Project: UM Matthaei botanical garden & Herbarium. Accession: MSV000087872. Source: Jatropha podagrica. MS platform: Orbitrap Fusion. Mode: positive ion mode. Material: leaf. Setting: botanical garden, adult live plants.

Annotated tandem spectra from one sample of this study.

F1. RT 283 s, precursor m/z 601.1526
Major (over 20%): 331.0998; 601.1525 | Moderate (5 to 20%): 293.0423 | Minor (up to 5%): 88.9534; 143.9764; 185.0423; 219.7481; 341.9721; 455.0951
The ion is C27H30NaO14+. (p = 1.00).
Candidates for C27H30O14 [M+Na]+, with the chance of each: Rhoifolin, CC1OC(OC2C(Oc3cc(O)c4c(=O)cc(-c5ccc(O)cc5)oc4c3)OC(CO)C(O)C2O)C(O)C(O)C1O 0.14 | CC1OC(OCC2OC(Oc3cc(O)c4c(=O)c(O)c(-c5ccccc5)oc4c3)C(O)C(O)C2O)C(O)C(O)C1O 0.08 | CC1OC(OCC2OC(Oc3c(-c4ccccc4)oc4cc(O)cc(O)c4c3=O)C(O)C(O)C2O)C(O)C(O)C1O 0.07 | CC1OC(OCC2OC(Oc3ccc(-c4coc5cc(O)cc(O)c5c4=O)cc3)C(O)C(O)C2O)C(O)C(O)C1O 0.05 | other 0.66
Fragment ions: 601.1525 precursor | 455.0951 C21H20NaO10+ | 331.0998 C12H20NaO9+ | 293.0423 C15H10NaO5+ | 185.0423 C6H10NaO5+

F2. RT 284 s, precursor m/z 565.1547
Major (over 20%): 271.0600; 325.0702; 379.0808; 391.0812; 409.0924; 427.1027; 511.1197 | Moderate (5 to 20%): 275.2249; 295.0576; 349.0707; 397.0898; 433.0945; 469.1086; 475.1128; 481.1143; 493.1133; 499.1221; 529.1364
[M+H]+ of C26H28O14: Isoschaftoside, O=c1cc(-c2ccc(O)cc2)oc2c(C3OC(CO)C(O)C(O)C3O)c(O)c(C3OCC(O)C(O)C3O)c(O)c12, or an isomer much like it. Class: Flavonoids. (p = 0.92).
Candidates for C26H28O14 [M+H]+, with the chance of each: Isoschaftoside, O=c1cc(-c2ccc(O)cc2)oc2c(C3OC(CO)C(O)C(O)C3O)c(O)c(C3OCC(O)C(O)C3O)c(O)c12 0.30 | Schaftoside, O=c1cc(-c2ccc(O)cc2)oc2c(C3OCC(O)C(O)C3O)c(O)c(C3OC(CO)C(O)C(O)C3O)c(O)c12 0.27 | Apigenin 6-C-glucoside 8-C-arabinoside, O=c1cc(-c2ccc(O)cc2)oc2c(C3OC(CO)C(O)C3O)c(O)c(C3OC(CO)C(O)C(O)C3O)c(O)c12 0.04 | O=c1c(C2OCC(O)C(O)C2O)c(-c2ccc(O)cc2)oc2cc(O)c(C3OC(CO)C(O)C(O)C3O)c(O)c12 0.03 | other 0.36
Fragment ions: 493.1133 C26H21O10+ (loss of H8O4) | 481.1143 C25H21O10+ (loss of CH8O4) | 427.1027 C22H19O9+ | 325.0702 C18H13O6+ | 271.0600 C15H11O5+

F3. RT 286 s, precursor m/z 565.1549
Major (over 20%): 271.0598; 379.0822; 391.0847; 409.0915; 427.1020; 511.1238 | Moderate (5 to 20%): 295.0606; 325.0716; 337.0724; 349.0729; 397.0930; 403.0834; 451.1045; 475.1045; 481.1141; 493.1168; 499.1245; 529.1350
Ion C26H29O14+, likely [M+H]+ of C26H28O14; structure open. (p = 0.99).
Fragment ions: 529.1350 C26H25O12+ (loss of 2 H2O) | 511.1238 C26H23O11+ (loss of 3 H2O) | 499.1245 C25H23O11+ (loss of CH6O3) | 481.1141 C25H21O10+ (loss of CH8O4) | 427.1020 C22H19O9+ | 397.0930 C21H17O8+ | 325.0716 C18H13O6+ | 295.0606 C17H11O5+ | 271.0598 C15H11O5+

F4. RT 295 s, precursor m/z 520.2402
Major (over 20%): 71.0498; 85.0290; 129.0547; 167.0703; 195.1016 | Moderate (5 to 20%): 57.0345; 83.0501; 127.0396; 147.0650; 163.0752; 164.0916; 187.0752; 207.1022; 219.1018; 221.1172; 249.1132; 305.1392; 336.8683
Ion C23H38NO12+, likely [M+NH4]+ of C23H34O12; structure open. Class: Organooxygen compounds. (p = 0.97).
Candidates for C23H34O12 [M+NH4]+, with the chance of each: CC=Cc1cc(OC)c(OC2OC(COC3OC(C)C(O)C(O)C3O)C(O)C(O)C2O)c(OC)c1 0.26 | other 0.74
Fragment ions: 249.1132 C14H17O4+ | 221.1172 C13H17O3+ | 219.1018 C13H15O3+ | 207.1022 C12H15O3+ | 195.1016 C11H15O3+ | 187.0752 C12H11O2+ | 167.0703 C9H11O3+ | 164.0916 C6H14NO4+ | 163.0752 C10H11O2+ | 147.0650 C6H11O4+ | 129.0547 C6H9O3+ | 127.0396 C6H7O3+ | 85.0290 C4H5O2+ | 83.0501 C5H7O+ | 71.0498 C4H7O+ | 57.0345 C3H5O+

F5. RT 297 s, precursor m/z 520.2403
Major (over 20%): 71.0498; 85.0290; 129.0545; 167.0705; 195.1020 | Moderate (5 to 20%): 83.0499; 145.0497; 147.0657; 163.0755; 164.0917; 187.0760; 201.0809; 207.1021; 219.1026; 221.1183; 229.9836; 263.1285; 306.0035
Ion C23H38NO12+, likely [M+NH4]+ of C23H34O12; structure open. Class: Organooxygen compounds. (p = 0.96).
Candidates for C23H34O12 [M+NH4]+, with the chance of each: CC=Cc1cc(OC)c(OC2OC(COC3OC(C)C(O)C(O)C3O)C(O)C(O)C2O)c(OC)c1 0.26 | other 0.74
Fragment ions: 263.1285 C15H19O4+ | 221.1183 C13H17O3+ | 219.1026 C13H15O3+ | 207.1021 C12H15O3+ | 195.1020 C11H15O3+ | 187.0760 C12H11O2+ | 167.0705 C9H11O3+ | 164.0917 C6H14NO4+ | 163.0755 C10H11O2+ | 147.0657 C6H11O4+ | 145.0497 C6H9O4+ | 129.0545 C6H9O3+ | 85.0290 C4H5O2+ | 83.0499 C5H7O+ | 71.0498 C4H7O+

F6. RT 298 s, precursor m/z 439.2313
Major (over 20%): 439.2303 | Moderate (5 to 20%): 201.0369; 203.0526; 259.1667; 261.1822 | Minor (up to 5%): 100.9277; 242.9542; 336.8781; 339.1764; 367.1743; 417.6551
Ion C21H36NaO8+, likely [M+Na]+ of C21H36O8; structure open. Class: Prenol lipids. (p = 0.96).
Fragment ions: 439.2303 precursor | 367.1743 C17H28NaO7+ (loss of C4H8O) | 261.1822 C15H26NaO2+ | 259.1667 C15H24NaO2+ | 203.0526 C6H12NaO6+ | 201.0369 C6H10NaO6+

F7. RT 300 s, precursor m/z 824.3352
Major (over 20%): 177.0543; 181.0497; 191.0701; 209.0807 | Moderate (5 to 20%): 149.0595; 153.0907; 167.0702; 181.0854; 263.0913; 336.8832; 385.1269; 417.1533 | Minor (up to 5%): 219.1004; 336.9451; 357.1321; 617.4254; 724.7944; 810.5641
Ion C39H54NO18+, likely [M+NH4]+ of C39H50O18; structure open. Class: Lignan glycosides. (p = 0.97).
Candidates for C39H50O18 [M+NH4]+, with the chance of each: COc1cc(C2OCC3C(c4cc(OC)c(OC(CO)C(O)c5cc(OC)c(OC6OC(CO)C(O)C(O)C6O)c(OC)c5)c(OC)c4)OCC23)cc(OC)c1O 0.09 | COc1cc(C(O)C(CO)Oc2c(OC)cc(C3OCC4C(c5cc(OC)c(OC6OC(CO)C(O)C(O)C6O)c(OC)c5)OCC34)cc2OC)cc(OC)c1O 0.07 | other 0.84
Fragment ions: 263.0913 C14H15O5+ | 209.0807 C11H13O4+ | 191.0701 C11H11O3+ | 181.0854 C10H13O3+ | 181.0497 C9H9O4+ | 177.0543 C10H9O3+ | 167.0702 C9H11O3+ | 153.0907 C9H13O2+ | 149.0595 C9H9O2+

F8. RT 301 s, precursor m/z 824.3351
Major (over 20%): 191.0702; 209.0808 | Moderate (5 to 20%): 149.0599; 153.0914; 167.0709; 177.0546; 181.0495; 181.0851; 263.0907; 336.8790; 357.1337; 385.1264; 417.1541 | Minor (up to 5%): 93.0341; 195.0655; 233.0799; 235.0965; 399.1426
Ion C39H54NO18+, likely [M+NH4]+ of C39H50O18; structure open. Class: Lignan glycosides. (p = 0.98).
Candidates for C39H50O18 [M+NH4]+, with the chance of each: COc1cc(C2OCC3C(c4cc(OC)c(OC(CO)C(O)c5cc(OC)c(OC6OC(CO)C(O)C(O)C6O)c(OC)c5)c(OC)c4)OCC23)cc(OC)c1O 0.09 | COc1cc(C(O)C(CO)Oc2c(OC)cc(C3OCC4C(c5cc(OC)c(OC6OC(CO)C(O)C(O)C6O)c(OC)c5)OCC34)cc2OC)cc(OC)c1O 0.07 | other 0.84
Fragment ions: 417.1541 C22H25O8+ | 357.1337 C20H21O6+ | 263.0907 C14H15O5+ | 235.0965 C13H15O4+ | 209.0808 C11H13O4+ | 195.0655 C10H11O4+ | 191.0702 C11H11O3+ | 181.0851 C10H13O3+ | 181.0495 C9H9O4+ | 177.0546 C10H9O3+ | 167.0709 C9H11O3+ | 153.0914 C9H13O2+ | 149.0599 C9H9O2+

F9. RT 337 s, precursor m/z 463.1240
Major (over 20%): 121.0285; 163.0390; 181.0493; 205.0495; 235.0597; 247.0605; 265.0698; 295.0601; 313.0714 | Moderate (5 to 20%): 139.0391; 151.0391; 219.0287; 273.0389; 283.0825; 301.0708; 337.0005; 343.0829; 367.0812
The ion is C22H23O11+. (p = 0.99).
Fragment ions: 367.0812 C20H15O7+ (loss of C2H8O4) | 313.0714 C17H13O6+ | 301.0708 C16H13O6+ | 295.0601 C17H11O5+ | 273.0389 C14H9O6+ | 247.0605 C13H11O5+ | 235.0597 C12H11O5+ | 219.0287 C11H7O5+ | 205.0495 C11H9O4+ | 181.0493 C9H9O4+ | 163.0390 C9H7O3+ | 151.0391 C8H7O3+ | 139.0391 C7H7O3+ | 121.0285 C7H5O2+

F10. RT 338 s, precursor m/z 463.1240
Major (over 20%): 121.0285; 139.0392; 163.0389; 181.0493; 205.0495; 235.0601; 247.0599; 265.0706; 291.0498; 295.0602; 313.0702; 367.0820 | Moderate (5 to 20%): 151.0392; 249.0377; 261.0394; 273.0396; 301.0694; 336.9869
The ion is C22H23O11+. (p = 0.99).
Fragment ions: 367.0820 C20H15O7+ (loss of C2H8O4) | 313.0702 C17H13O6+ | 295.0602 C17H11O5+ | 291.0498 C14H11O7+ | 273.0396 C14H9O6+ | 265.0706 C13H13O6+ | 261.0394 C13H9O6+ | 247.0599 C13H11O5+ | 235.0601 C12H11O5+ | 205.0495 C11H9O4+ | 181.0493 C9H9O4+ | 163.0389 C9H7O3+ | 151.0392 C8H7O3+ | 139.0392 C7H7O3+ | 121.0285 C7H5O2+

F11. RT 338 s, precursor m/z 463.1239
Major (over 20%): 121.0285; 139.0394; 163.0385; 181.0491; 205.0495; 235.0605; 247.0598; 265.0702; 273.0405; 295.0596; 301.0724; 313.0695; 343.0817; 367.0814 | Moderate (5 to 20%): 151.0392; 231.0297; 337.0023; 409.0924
The ion is C22H23O11+. (p = 0.99).
Fragment ions: 409.0924 C22H17O8+ (loss of 3 H2O) | 367.0814 C20H15O7+ (loss of C2H8O4) | 343.0817 C18H15O7+ | 295.0596 C17H11O5+ | 273.0405 C14H9O6+ | 265.0702 C13H13O6+ | 247.0598 C13H11O5+ | 235.0605 C12H11O5+ | 231.0297 C12H7O5+ | 205.0495 C11H9O4+ | 181.0491 C9H9O4+ | 163.0385 C9H7O3+ | 151.0392 C8H7O3+ | 139.0394 C7H7O3+ | 121.0285 C7H5O2+

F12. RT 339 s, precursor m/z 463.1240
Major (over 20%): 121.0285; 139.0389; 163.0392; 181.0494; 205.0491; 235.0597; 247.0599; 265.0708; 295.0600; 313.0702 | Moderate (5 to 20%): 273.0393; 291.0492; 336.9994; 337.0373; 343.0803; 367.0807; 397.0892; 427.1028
The ion is C22H23O11+. (p = 0.99).
Fragment ions: 427.1028 C22H19O9+ (loss of 2 H2O) | 367.0807 C20H15O7+ (loss of C2H8O4) | 313.0702 C17H13O6+ | 295.0600 C17H11O5+ | 291.0492 C14H11O7+ | 273.0393 C14H9O6+ | 265.0708 C13H13O6+ | 247.0599 C13H11O5+ | 235.0597 C12H11O5+ | 205.0491 C11H9O4+ | 181.0494 C9H9O4+ | 163.0392 C9H7O3+ | 139.0389 C7H7O3+ | 121.0285 C7H5O2+

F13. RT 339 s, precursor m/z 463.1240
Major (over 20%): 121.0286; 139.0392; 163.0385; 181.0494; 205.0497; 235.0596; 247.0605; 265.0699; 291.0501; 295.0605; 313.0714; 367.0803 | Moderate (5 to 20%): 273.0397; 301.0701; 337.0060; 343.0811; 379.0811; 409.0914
The ion is C22H23O11+. (p = 0.99).
Fragment ions: 409.0914 C22H17O8+ (loss of 3 H2O) | 379.0811 C21H15O7+ (loss of CH8O4) | 343.0811 C18H15O7+ | 313.0714 C17H13O6+ | 301.0701 C16H13O6+ | 295.0605 C17H11O5+ | 291.0501 C14H11O7+ | 273.0397 C14H9O6+ | 247.0605 C13H11O5+ | 235.0596 C12H11O5+ | 205.0497 C11H9O4+ | 181.0494 C9H9O4+ | 163.0385 C9H7O3+ | 139.0392 C7H7O3+ | 121.0286 C7H5O2+

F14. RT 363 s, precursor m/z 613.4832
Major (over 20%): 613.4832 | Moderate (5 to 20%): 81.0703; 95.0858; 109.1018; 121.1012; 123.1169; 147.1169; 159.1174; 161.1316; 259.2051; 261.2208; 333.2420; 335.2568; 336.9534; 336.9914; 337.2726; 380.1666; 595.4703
Ion C39H65O5+, likely [M+H]+ of C39H64O5; structure open. Class: Glycerolipids. (p = 0.90).
Fragment ions: 613.4832 precursor | 333.2420 C21H33O3+ | 261.2208 C18H29O+ | 259.2051 C18H27O+ | 159.1174 C12H15+ | 147.1169 C11H15+ | 123.1169 C9H15+ | 121.1012 C9H13+ | 109.1018 C8H13+ | 95.0858 C7H11+ | 81.0703 C6H9+

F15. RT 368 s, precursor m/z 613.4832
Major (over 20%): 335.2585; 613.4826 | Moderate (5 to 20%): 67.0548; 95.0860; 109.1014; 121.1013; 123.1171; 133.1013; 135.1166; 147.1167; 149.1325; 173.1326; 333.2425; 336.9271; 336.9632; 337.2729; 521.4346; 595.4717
Ion C39H65O5+, likely [M+H]+ of C39H64O5; structure open. Class: Glycerolipids. (p = 0.93).
Fragment ions: 613.4826 precursor | 595.4717 C39H63O4+ (loss of H2O) | 521.4346 C36H57O2+ (loss of C3H8O3) | 335.2585 C21H35O3+ | 333.2425 C21H33O3+ | 173.1326 C13H17+ | 149.1325 C11H17+ | 147.1167 C11H15+ | 135.1166 C10H15+ | 133.1013 C10H13+ | 123.1171 C9H15+ | 121.1013 C9H13+ | 109.1014 C8H13+ | 95.0860 C7H11+ | 67.0548 C5H7+

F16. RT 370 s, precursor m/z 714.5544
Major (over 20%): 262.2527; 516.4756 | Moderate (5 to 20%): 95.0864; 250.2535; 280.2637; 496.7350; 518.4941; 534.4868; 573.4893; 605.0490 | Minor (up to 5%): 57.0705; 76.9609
Ion C40H76NO9+, likely [M+H]+ of C40H75NO9; structure open. Class: Sphingolipids. (p = 0.97).
Fragment ions: 573.4893 C37H65O4+ | 518.4941 C34H64NO2+ | 280.2637 C18H34NO+ | 262.2527 C18H32N+ | 250.2535 C17H32N+ | 95.0864 C7H11+ | 57.0705 C4H9+

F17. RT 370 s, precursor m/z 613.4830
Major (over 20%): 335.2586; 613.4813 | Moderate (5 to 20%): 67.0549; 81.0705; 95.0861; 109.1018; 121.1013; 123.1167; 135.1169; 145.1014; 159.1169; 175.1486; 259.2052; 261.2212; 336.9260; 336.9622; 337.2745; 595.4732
Ion C39H65O5+, likely [M+H]+ of C39H64O5; structure open. Class: Glycerolipids. (p = 0.93).
Fragment ions: 613.4813 precursor | 595.4732 C39H63O4+ (loss of H2O) | 337.2745 C21H37O3+ | 335.2586 C21H35O3+ | 261.2212 C18H29O+ | 259.2052 C18H27O+ | 175.1486 C13H19+ | 159.1169 C12H15+ | 145.1014 C11H13+ | 135.1169 C10H15+ | 123.1167 C9H15+ | 121.1013 C9H13+ | 109.1018 C8H13+ | 95.0861 C7H11+ | 81.0705 C6H9+ | 67.0549 C5H7+

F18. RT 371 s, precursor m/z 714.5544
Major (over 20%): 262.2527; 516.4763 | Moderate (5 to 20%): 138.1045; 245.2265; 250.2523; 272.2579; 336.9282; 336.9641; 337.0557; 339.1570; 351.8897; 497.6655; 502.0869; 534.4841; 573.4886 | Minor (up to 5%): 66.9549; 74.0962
Ion C40H76NO9+, likely [M+H]+ of C40H75NO9; structure open. Class: Sphingolipids. (p = 0.94).
Fragment ions: 573.4886 C37H65O4+ | 272.2579 C16H34NO2+ | 262.2527 C18H32N+ | 250.2523 C17H32N+ | 245.2265 C18H29+ | 74.0962 C4H12N+

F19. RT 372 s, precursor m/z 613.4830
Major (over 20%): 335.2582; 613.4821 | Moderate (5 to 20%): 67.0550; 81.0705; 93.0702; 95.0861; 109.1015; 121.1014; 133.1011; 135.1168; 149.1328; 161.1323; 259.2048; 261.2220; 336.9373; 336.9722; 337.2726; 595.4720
Ion C39H65O5+, likely [M+H]+ of C39H64O5; structure open. Class: Glycerolipids. (p = 0.93).
Fragment ions: 613.4821 precursor | 595.4720 C39H63O4+ (loss of H2O) | 335.2582 C21H35O3+ | 261.2220 C18H29O+ | 161.1323 C12H17+ | 149.1328 C11H17+ | 135.1168 C10H15+ | 133.1011 C10H13+ | 121.1014 C9H13+ | 109.1015 C8H13+ | 95.0861 C7H11+ | 93.0702 C7H9+ | 81.0705 C6H9+ | 67.0550 C5H7+

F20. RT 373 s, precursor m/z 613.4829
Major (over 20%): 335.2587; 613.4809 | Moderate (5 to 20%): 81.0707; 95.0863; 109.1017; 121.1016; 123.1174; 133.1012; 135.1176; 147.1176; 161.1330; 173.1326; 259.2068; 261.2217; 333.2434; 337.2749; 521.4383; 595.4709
Ion C39H65O5+, likely [M+H]+ of C39H64O5; structure open. Class: Glycerolipids. (p = 0.95).
Fragment ions: 613.4809 precursor | 595.4709 C39H63O4+ (loss of H2O) | 337.2749 C21H37O3+ | 335.2587 C21H35O3+ | 333.2434 C21H33O3+ | 261.2217 C18H29O+ | 259.2068 C18H27O+ | 173.1326 C13H17+ | 161.1330 C12H17+ | 147.1176 C11H15+ | 135.1176 C10H15+ | 133.1012 C10H13+ | 123.1174 C9H15+ | 121.1016 C9H13+ | 109.1017 C8H13+ | 95.0863 C7H11+ | 81.0707 C6H9+

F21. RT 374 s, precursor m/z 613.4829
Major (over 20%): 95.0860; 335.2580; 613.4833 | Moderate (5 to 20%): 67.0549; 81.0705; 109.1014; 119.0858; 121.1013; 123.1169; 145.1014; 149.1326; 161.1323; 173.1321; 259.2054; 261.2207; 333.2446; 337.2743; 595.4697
Ion C39H65O5+, likely [M+H]+ of C39H64O5; structure open. Class: Glycerolipids. (p = 0.96).
Fragment ions: 613.4833 precursor | 337.2743 C21H37O3+ | 335.2580 C21H35O3+ | 261.2207 C18H29O+ | 259.2054 C18H27O+ | 173.1321 C13H17+ | 161.1323 C12H17+ | 149.1326 C11H17+ | 145.1014 C11H13+ | 123.1169 C9H15+ | 121.1013 C9H13+ | 119.0858 C9H11+ | 109.1014 C8H13+ | 95.0860 C7H11+ | 81.0705 C6H9+ | 67.0549 C5H7+

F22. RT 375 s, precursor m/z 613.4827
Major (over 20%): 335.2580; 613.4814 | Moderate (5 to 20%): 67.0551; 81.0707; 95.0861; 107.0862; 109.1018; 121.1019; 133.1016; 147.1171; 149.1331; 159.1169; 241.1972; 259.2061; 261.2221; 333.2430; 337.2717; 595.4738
Tentative composition C39H65O5+.
Fragment ions: 613.4814 precursor | 595.4738 C39H63O4+ (loss of H2O) | 335.2580 C21H35O3+ | 333.2430 C21H33O3+ | 261.2221 C18H29O+ | 259.2061 C18H27O+ | 159.1169 C12H15+ | 149.1331 C11H17+ | 147.1171 C11H15+ | 133.1016 C10H13+ | 121.1019 C9H13+ | 109.1018 C8H13+ | 107.0862 C8H11+ | 95.0861 C7H11+ | 81.0707 C6H9+ | 67.0551 C5H7+

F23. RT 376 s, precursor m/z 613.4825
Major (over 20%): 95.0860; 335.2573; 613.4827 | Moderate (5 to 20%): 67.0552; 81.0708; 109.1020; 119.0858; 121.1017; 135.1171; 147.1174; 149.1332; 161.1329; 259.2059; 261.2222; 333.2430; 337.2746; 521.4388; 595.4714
Ion C39H65O5+, likely [M+H]+ of C39H64O5; structure open. Class: Glycerolipids. (p = 0.96).
Fragment ions: 613.4827 precursor | 595.4714 C39H63O4+ (loss of H2O) | 337.2746 C21H37O3+ | 335.2573 C21H35O3+ | 333.2430 C21H33O3+ | 261.2222 C18H29O+ | 259.2059 C18H27O+ | 161.1329 C12H17+ | 149.1332 C11H17+ | 147.1174 C11H15+ | 135.1171 C10H15+ | 121.1017 C9H13+ | 119.0858 C9H11+ | 109.1020 C8H13+ | 95.0860 C7H11+ | 81.0708 C6H9+ | 67.0552 C5H7+

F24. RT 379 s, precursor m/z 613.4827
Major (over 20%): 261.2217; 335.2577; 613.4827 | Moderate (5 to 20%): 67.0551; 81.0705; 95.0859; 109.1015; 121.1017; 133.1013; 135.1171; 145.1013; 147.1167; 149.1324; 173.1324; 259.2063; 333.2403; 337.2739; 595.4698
Ion C39H65O5+, likely [M+H]+ of C39H64O5; structure open. Class: Glycerolipids. (p = 0.96).
Fragment ions: 613.4827 precursor | 337.2739 C21H37O3+ | 335.2577 C21H35O3+ | 261.2217 C18H29O+ | 259.2063 C18H27O+ | 173.1324 C13H17+ | 149.1324 C11H17+ | 147.1167 C11H15+ | 145.1013 C11H13+ | 135.1171 C10H15+ | 133.1013 C10H13+ | 121.1017 C9H13+ | 109.1015 C8H13+ | 95.0859 C7H11+ | 81.0705 C6H9+ | 67.0551 C5H7+

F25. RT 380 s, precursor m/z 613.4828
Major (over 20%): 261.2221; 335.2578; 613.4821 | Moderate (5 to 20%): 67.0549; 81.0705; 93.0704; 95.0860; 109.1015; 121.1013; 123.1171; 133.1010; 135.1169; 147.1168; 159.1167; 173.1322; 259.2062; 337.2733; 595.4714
Ion C39H65O5+, likely [M+H]+ of C39H64O5; structure open. Class: Glycerolipids. (p = 0.97).
Fragment ions: 613.4821 precursor | 595.4714 C39H63O4+ (loss of H2O) | 337.2733 C21H37O3+ | 335.2578 C21H35O3+ | 261.2221 C18H29O+ | 259.2062 C18H27O+ | 173.1322 C13H17+ | 159.1167 C12H15+ | 147.1168 C11H15+ | 135.1169 C10H15+ | 133.1010 C10H13+ | 123.1171 C9H15+ | 121.1013 C9H13+ | 109.1015 C8H13+ | 95.0860 C7H11+ | 93.0704 C7H9+ | 81.0705 C6H9+ | 67.0549 C5H7+

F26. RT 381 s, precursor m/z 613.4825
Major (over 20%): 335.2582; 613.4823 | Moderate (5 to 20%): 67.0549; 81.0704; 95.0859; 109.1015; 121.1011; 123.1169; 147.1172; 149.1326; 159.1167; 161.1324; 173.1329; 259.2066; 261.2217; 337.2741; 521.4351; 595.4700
Ion C39H65O5+, likely [M+H]+ of C39H64O5; structure open. Class: Glycerolipids. (p = 0.96).
Fragment ions: 613.4823 precursor | 521.4351 C36H57O2+ (loss of C3H8O3) | 337.2741 C21H37O3+ | 335.2582 C21H35O3+ | 261.2217 C18H29O+ | 259.2066 C18H27O+ | 173.1329 C13H17+ | 161.1324 C12H17+ | 159.1167 C12H15+ | 149.1326 C11H17+ | 147.1172 C11H15+ | 123.1169 C9H15+ | 121.1011 C9H13+ | 109.1015 C8H13+ | 95.0859 C7H11+ | 81.0704 C6H9+ | 67.0549 C5H7+

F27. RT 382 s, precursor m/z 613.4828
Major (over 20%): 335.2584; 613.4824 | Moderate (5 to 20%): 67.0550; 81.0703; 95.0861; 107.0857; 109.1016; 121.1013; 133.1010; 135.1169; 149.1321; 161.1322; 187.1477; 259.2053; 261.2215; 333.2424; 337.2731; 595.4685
Ion C39H65O5+, likely [M+H]+ of C39H64O5; structure open. Class: Glycerolipids. (p = 0.96).
Fragment ions: 613.4824 precursor | 337.2731 C21H37O3+ | 335.2584 C21H35O3+ | 333.2424 C21H33O3+ | 261.2215 C18H29O+ | 259.2053 C18H27O+ | 187.1477 C14H19+ | 161.1322 C12H17+ | 149.1321 C11H17+ | 135.1169 C10H15+ | 133.1010 C10H13+ | 121.1013 C9H13+ | 109.1016 C8H13+ | 107.0857 C8H11+ | 95.0861 C7H11+ | 81.0703 C6H9+ | 67.0550 C5H7+

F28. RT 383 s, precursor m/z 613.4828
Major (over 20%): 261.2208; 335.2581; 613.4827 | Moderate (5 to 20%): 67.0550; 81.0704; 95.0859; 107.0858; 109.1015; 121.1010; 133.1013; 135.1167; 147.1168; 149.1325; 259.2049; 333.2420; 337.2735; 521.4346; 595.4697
Ion C39H65O5+, likely [M+H]+ of C39H64O5; structure open. Class: Glycerolipids. (p = 0.97).
Fragment ions: 613.4827 precursor | 521.4346 C36H57O2+ (loss of C3H8O3) | 337.2735 C21H37O3+ | 335.2581 C21H35O3+ | 333.2420 C21H33O3+ | 261.2208 C18H29O+ | 259.2049 C18H27O+ | 149.1325 C11H17+ | 147.1168 C11H15+ | 135.1167 C10H15+ | 133.1013 C10H13+ | 121.1010 C9H13+ | 109.1015 C8H13+ | 107.0858 C8H11+ | 95.0859 C7H11+ | 81.0704 C6H9+ | 67.0550 C5H7+

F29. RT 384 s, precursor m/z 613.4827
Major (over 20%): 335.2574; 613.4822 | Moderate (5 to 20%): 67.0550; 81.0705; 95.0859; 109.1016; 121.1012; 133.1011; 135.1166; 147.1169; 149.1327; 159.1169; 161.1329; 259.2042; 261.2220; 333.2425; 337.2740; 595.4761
Ion C39H65O5+, likely [M+H]+ of C39H64O5; structure open. Class: Glycerolipids. (p = 0.97).
Fragment ions: 613.4822 precursor | 337.2740 C21H37O3+ | 335.2574 C21H35O3+ | 333.2425 C21H33O3+ | 261.2220 C18H29O+ | 161.1329 C12H17+ | 159.1169 C12H15+ | 149.1327 C11H17+ | 147.1169 C11H15+ | 135.1166 C10H15+ | 133.1011 C10H13+ | 121.1012 C9H13+ | 109.1016 C8H13+ | 95.0859 C7H11+ | 81.0705 C6H9+ | 67.0550 C5H7+
